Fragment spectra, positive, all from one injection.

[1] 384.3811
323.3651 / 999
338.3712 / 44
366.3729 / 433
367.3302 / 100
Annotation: Main product ions: 366.3729 C24H48NO+, 323.3651 C23H47+. Composition C24H50NO2+; not identified further. Confidence 0.99. Observed at 38.2 min.

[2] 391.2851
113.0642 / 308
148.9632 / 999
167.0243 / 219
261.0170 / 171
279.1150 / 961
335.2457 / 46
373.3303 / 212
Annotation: Unassigned. Observed at 38.5 min.

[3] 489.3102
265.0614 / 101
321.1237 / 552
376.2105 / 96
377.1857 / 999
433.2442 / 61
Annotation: Assigned ions: 377.1857 C21H30O4P+, 321.1237 C17H22O4P+. Likely formula C29H45O4P ([M+H]+, ion C29H46O4P+). Likely class: Organic phosphoric acids and derivatives. Confidence 0.93. Observed at 38.7 min.
Possible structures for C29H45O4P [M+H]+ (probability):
0.30 bis(2,4-ditert-butylphenyl) methyl phosphate, COP(=O)(Oc1ccc(C(C)(C)C)cc1C(C)(C)C)Oc1ccc(C(C)(C)C)cc1C(C)(C)C
0.08 Cc1cc(C(C)(C)C)c(OP(=O)(O)Oc2ccc(C(C)(C)C)cc2C(C)(C)C)c(C(C)(C)C)c1 (in silico)
0.62 none of these

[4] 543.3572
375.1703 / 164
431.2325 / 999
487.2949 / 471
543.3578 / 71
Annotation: Assigned ions: 487.2949 C29H44O4P+, 431.2325 C25H36O4P+, 375.1703 C21H28O4P+. Likely formula C33H51O4P ([M+H]+, ion C33H52O4P+). Confidence 0.91. Observed at 39.0 min.
Possible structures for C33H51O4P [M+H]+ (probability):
0.14 CCC(C)OP1(=O)Oc2c(cc(C(C)(C)C)cc2C(C)(C)C)Cc2cc(C(C)(C)C)cc(C(C)(C)C)c2O1
0.86 none of these

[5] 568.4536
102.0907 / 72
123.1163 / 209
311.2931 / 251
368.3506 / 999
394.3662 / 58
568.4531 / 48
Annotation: Fragments: 368.3506 C23H46NO2+, 311.2931 C20H39O2+, 123.1163 C9H15+, 102.0907 C5H12NO+. Likely formula C33H61NO6 ([M+H]+, ion C33H62NO6+). Likely class: Fatty Acyls. Confidence 0.97. Observed at 39.4 min.
Possible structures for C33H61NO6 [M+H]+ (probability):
0.22 CCCCCCCCCCCCCCCCCC(=O)OCCN1C(C)(C)CC(OC(=O)CCC(=O)O)CC1(C)C (in silico)
0.78 none of these

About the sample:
Sample origin: Homo sapiens
Acquired on: LTQ Orbitrap Velos
Study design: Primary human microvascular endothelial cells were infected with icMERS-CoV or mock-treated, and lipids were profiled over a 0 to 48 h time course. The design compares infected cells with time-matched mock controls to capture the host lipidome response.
Time: 36 h
Material: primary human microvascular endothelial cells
Treatment: icMERS-CoV infection
Method: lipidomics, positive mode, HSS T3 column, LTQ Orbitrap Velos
Extract: MPLEx chloroform phase (lipids)
Dataset: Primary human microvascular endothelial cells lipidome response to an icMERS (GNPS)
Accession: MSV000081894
